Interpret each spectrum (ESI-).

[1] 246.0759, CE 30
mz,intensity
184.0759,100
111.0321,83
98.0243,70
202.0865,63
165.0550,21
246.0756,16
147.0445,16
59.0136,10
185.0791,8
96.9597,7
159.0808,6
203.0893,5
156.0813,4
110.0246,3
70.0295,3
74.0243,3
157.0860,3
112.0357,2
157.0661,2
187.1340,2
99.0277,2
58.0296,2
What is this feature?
Fragments: 202.0865 C12H12NO2-, 184.0759 C12H10NO-, 165.0550 C9H9O3-, 98.0243 C4H4NO2-. Ion formula C13H12NO4-; adduct and structure open. Elutes at 2.8 min.

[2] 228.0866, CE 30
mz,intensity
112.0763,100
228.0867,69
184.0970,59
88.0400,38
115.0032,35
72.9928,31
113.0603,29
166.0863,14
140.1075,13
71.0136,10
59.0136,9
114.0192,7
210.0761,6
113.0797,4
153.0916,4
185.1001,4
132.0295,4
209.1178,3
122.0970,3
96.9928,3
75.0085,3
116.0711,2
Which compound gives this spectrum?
Main product ions: 184.0970 C9H14NO3-, 115.0032 C4H3O4-, 112.0763 C6H10NO-, 88.0400 C3H6NO2-. Ion formula C10H14NO5-; adduct and structure open. Class: Carboxylic acids and derivatives. Elutes at 2.8 min.

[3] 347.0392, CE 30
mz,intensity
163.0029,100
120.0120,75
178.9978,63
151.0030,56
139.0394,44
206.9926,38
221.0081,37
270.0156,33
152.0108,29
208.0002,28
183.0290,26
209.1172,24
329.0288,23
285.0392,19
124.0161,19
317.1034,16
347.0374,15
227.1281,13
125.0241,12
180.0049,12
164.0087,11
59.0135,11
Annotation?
Assigned ions: 329.0288 C16H9O8-, 285.0392 C15H9O6-, 183.0290 C8H7O5-. Ion formula C16H11O9-; adduct and structure open. Elutes at 2.8 min.

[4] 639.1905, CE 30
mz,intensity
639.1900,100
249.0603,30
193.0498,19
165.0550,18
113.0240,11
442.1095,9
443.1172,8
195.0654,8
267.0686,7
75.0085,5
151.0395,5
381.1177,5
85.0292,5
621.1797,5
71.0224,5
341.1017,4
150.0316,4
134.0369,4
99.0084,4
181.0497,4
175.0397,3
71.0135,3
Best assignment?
Assigned ions: 249.0603 C9H13O8-, 193.0498 C10H9O4-, 165.0550 C9H9O3-, 113.0240 C5H5O3-. Ion C29H35O16-, likely [M-H]- of C29H36O16; structure open. Class: Lignan glycosides. Elutes at 2.8 min.
Candidates for C29H36O16 [M-H]-, with the chance of each: COc1cc(C(O)C(CO)Oc2ccc(C=CC(=O)OCC(O)COC3OC(C(=O)O)C(O)C(O)C3O)cc2OC)ccc1O, p=0.43; none of these, p=0.57

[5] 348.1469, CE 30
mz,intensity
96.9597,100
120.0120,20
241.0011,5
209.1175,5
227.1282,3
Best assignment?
Fragments: 209.1175 C12H17O3-, 120.0120 C3H6NO2S-, 96.9597 HO4S-. Ion C15H26NO6S-, likely [M-H]- of C15H27NO6S; structure open. Class: Carboxylic acids and derivatives. Elutes at 2.9 min.

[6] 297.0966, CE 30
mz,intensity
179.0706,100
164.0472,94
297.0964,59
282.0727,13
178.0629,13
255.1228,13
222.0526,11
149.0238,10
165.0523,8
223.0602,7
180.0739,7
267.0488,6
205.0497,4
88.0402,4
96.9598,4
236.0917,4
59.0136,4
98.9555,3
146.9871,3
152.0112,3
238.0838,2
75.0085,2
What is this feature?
Peaks explained: 223.0602 C11H11O5-, 179.0706 C10H11O3-, 149.0238 C8H5O3-. Ion C14H17O7-, likely [M-H]- of C14H18O7; structure open. Elutes at 2.9 min.
Candidates for C14H18O7 [M-H]-, with the chance of each: COc1cc(C=CC(=O)OC(CO)CO)cc(OC)c1O, p=0.21; COc1cc(C=CC(=O)OCC(O)CO)cc(OC)c1O (in silico), p=0.08; none of these, p=0.71

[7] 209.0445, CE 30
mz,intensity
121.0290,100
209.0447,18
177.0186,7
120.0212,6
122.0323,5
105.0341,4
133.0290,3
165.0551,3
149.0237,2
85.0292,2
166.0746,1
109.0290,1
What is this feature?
Fragment formulas: 177.0186 C9H5O4-, 121.0290 C7H5O2-. Ion formula C10H9O5-; adduct and structure open. Class: Benzene and substituted derivatives. Elutes at 2.9 min.

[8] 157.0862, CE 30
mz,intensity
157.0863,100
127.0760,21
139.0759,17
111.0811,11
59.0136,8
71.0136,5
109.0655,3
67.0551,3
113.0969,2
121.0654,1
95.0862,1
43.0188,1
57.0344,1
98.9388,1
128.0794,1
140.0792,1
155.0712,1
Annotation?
Peaks explained: 139.0759 C8H11O2-, 127.0760 C7H11O2-, 111.0811 C7H11O-, 59.0136 C2H3O2-. Ion formula C8H13O3-; adduct and structure open. Elutes at 2.9 min.

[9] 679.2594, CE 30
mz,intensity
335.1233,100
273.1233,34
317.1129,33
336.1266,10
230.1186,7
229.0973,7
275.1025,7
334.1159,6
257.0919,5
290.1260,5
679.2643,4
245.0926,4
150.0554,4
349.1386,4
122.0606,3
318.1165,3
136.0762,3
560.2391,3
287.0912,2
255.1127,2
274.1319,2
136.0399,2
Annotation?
Not annotated. Elutes at 2.9 min.

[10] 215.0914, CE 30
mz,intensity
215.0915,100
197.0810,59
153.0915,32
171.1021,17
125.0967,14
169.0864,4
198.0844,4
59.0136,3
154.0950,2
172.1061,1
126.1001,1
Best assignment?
Fragments: 197.0810 C10H13O4-, 153.0915 C9H13O2-. Ion formula C10H15O5-; adduct and structure open. Elutes at 2.9 min.

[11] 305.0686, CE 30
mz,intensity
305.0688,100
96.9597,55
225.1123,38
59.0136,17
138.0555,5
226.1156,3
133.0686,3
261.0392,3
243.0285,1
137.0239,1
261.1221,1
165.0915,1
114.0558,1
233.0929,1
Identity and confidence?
Peaks explained: 225.1123 C12H17O4-, 133.0686 C6H13OS-, 96.9597 HO4S-, 59.0136 C2H3O2-. Ion C12H17O7S-, likely [M-H]- of C12H18O7S; structure open. Elutes at 2.9 min.
Candidates for C12H18O7S [M-H]-, with the chance of each: Sulfo jasmonate, O=C(O)CC1CCC(=O)C1CC=CCCOS(=O)(=O)O, p=0.30; CC(C=CCC1C(=O)CCC1CC(=O)O)OS(=O)(=O)O, p=0.07; none of these, p=0.63

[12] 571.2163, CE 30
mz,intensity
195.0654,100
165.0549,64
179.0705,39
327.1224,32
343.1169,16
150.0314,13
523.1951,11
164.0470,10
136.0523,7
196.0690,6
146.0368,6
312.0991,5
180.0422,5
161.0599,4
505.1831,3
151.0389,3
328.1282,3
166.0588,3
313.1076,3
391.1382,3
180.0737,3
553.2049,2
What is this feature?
Peaks explained: 195.0654 C10H11O4-, 179.0705 C10H11O3-, 165.0549 C9H9O3-. Ion C30H35O11-, likely [M-H]- of C30H36O11; structure open. Elutes at 2.9 min.

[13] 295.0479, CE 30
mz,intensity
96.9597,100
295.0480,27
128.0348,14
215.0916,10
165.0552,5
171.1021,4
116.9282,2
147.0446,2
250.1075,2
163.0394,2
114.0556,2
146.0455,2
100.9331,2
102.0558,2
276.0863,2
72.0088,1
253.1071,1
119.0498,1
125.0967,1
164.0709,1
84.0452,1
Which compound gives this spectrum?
Fragment formulas: 215.0916 C10H15O5-, 171.1021 C9H15O3-, 165.0552 C9H9O3-, 96.9597 HO4S-. Ion C10H15O8S-, likely [M-H]- of C10H16O8S; structure open. Elutes at 2.9 min.

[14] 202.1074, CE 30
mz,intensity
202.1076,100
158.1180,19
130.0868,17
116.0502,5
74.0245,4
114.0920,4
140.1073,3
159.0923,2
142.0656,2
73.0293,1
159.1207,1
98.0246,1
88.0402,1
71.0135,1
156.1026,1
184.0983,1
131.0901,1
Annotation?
Main product ions: 158.1180 C8H16NO2-, 130.0868 C6H12NO2-. Ion formula C9H16NO4-; adduct and structure open. Class: Carboxylic acids and derivatives. Elutes at 2.9 min.

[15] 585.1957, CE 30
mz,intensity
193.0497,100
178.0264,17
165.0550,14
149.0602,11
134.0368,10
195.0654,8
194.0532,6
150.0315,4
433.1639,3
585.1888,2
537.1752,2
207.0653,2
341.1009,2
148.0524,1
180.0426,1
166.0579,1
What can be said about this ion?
Fragment formulas: 193.0497 C10H9O4-, 165.0550 C9H9O3-. Ion C30H33O12-, likely [M-H]- of C30H34O12; structure open. Elutes at 2.9 min.
Candidates for C30H34O12 [M-H]-, with the chance of each: COc1cc(C(O)C(CO)Oc2ccc(C(O)C(CO)Oc3ccc(C=CC(=O)O)cc3OC)cc2OC)ccc1O (in silico), p=0.16; COc1cc(C=CC(=O)OCC(O)C(O)c2ccc(OC(CO)C(O)c3ccc(O)c(OC)c3)c(OC)c2)ccc1O (in silico), p=0.03; none of these, p=0.81

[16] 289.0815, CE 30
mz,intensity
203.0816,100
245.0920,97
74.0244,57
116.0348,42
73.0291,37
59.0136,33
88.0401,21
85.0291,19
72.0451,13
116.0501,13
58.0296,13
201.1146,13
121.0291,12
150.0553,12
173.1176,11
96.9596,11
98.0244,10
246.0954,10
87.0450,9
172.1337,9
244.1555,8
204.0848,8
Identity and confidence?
Main product ions: 245.0920 C13H13N2O3-, 203.0816 C11H11N2O2-. Ion C14H13N2O5-, likely [M-H]- of C14H14N2O5; structure open. Elutes at 2.9 min.

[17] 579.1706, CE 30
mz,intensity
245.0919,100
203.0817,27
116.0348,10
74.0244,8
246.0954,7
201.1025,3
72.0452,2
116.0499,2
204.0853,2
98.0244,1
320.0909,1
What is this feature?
Fragments: 245.0919 C13H13N2O3-, 203.0817 C11H11N2O2-, 116.0348 C4H6NO3-. Ion formula C28H27N4O10-; adduct and structure open. Elutes at 2.9 min.
Candidates for C14H14N2O5 [2M-H]-, with the chance of each: Malonyltryptophan, O=C(O)CC(=O)NC(Cc1c[nH]c2ccccc12)C(=O)O, p=0.30; none of these, p=0.70

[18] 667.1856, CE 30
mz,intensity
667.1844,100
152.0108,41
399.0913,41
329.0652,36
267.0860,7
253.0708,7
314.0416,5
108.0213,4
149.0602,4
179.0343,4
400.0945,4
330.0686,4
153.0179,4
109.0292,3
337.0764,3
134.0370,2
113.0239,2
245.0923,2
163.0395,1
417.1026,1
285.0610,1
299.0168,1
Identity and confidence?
Fragment formulas: 399.0913 C17H19O11-, 329.0652 C17H13O7-, 267.0860 C13H15O6-, 253.0708 C12H13O6-, 179.0343 C9H7O4-, 149.0602 C9H9O2-. Ion C30H35O17-, likely [M-H]- of C30H36O17; structure open. Elutes at 2.9 min.

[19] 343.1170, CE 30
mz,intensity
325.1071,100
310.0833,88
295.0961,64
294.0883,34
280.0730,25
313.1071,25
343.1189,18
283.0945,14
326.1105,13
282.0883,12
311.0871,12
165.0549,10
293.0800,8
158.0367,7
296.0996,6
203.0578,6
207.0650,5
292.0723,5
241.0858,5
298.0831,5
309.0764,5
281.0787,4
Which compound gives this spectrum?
Fragment formulas: 325.1071 C19H17O5-, 295.0961 C18H15O4-. Ion formula C19H19O6-; adduct and structure open. Elutes at 2.9 min.

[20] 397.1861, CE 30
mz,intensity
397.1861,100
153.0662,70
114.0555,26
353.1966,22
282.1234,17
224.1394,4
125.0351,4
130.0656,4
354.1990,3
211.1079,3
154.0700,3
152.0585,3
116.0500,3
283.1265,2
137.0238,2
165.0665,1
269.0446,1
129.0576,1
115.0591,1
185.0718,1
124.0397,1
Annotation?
Main product ions: 353.1966 C20H25N4O2-, 282.1234 C16H16N3O2-, 153.0662 C7H9N2O2-, 114.0555 C5H8NO2-. Ion formula C21H25N4O4-; adduct and structure open. Class: Polypeptides. Elutes at 2.9 min.

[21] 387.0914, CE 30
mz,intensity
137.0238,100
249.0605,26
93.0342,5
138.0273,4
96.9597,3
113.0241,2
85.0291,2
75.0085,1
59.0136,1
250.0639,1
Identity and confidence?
Assigned ions: 249.0605 C9H13O8-, 137.0238 C7H5O3-, 113.0241 C5H5O3-, 93.0342 C6H5O-, 85.0291 C4H5O2-, 75.0085 C2H3O3-. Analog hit: 6-(3-benzoyloxy-2-hydroxypropoxy)-3,4,5-trihydroxyoxane-2-carboxylic acid | O=C(OCC(O)COC1OC(C(=O)O)C(O)C(O)C1O)c1ccccc1 | [M-H]- | delta +15.9949 | +O. So [M-H]- of C16H20O11. Treat the relationship as a lead only. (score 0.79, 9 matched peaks). Elutes at 3.0 min.

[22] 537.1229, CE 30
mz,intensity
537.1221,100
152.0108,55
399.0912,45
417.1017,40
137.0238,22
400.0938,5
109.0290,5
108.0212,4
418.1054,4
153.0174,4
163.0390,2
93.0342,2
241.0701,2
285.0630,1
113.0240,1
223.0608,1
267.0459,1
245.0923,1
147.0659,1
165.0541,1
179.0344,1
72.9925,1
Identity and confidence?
Assigned ions: 417.1017 C17H21O12-, 399.0912 C17H19O11-. Ion formula C24H25O14-; adduct and structure open. Elutes at 3.0 min.

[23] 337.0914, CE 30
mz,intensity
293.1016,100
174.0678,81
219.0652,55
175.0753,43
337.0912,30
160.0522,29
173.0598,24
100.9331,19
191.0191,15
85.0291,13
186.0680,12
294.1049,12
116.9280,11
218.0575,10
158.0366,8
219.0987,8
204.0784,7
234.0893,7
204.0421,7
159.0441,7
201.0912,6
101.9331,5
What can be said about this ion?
Assigned ions: 293.1016 C15H17O6-, 219.0652 C12H11O4-. Ion C16H17O8-, likely [M-H]- of C16H18O8; structure open. Elutes at 3.0 min.

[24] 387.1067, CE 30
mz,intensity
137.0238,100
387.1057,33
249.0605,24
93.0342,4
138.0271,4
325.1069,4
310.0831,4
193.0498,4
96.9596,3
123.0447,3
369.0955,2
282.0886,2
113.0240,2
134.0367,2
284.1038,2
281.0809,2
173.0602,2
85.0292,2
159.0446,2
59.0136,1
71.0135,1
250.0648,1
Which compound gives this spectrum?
Assigned ions: 325.1069 C19H17O5-, 249.0605 C9H13O8-, 137.0238 C7H5O3-, 93.0342 C6H5O-. Ion C20H19O8-, likely [M-H]- of C20H20O8; structure open. Elutes at 3.0 min.
Candidates for C20H20O8 [M-H]-, with the chance of each: COc1cc(C2OC(O)C3C(c4ccc(O)c(OC)c4)OC(=O)C23)ccc1O, p=0.19; none of these, p=0.81

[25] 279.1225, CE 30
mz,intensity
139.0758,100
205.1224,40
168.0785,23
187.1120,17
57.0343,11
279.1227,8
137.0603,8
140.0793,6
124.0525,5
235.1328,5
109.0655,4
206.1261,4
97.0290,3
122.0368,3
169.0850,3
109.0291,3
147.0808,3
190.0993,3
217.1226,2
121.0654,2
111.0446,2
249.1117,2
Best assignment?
Assigned ions: 235.1328 C14H19O3-, 205.1224 C13H17O2-, 187.1120 C13H15O-, 139.0758 C8H11O2-, 137.0603 C8H9O2-, 57.0343 C3H5O-. Ion C15H19O5-, likely [M-H]- of C15H20O5; structure open. Elutes at 3.0 min.
Candidates for C15H20O5 [M-H]-, with the chance of each: Phaseic acid, CC(C=CC1(O)C2(C)COC1(C)CC(=O)C2)=CC(=O)O, p=0.27; CC(C=CC12OCC1(O)CC(=O)CC2(C)C)=CC(=O)O, p=0.04; none of these, p=0.69

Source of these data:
Organism or sample type: Medicago sativa (alfalfa silage)
Acquired on: Thermo Orbitrap Exploris 120
Preparation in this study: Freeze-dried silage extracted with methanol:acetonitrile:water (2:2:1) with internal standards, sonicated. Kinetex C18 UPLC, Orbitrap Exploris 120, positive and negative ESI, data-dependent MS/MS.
Sample metadata: material: alfalfa silage; treatment: Lactiplantibacillus plantarum BX62 inoculation; method: negative mode; factor: BX62 inoculation; chromatography: Reversed phase; Phenomenex Kinetex HILIC (50 x 2.1 mm, 2.6 μm)
Title: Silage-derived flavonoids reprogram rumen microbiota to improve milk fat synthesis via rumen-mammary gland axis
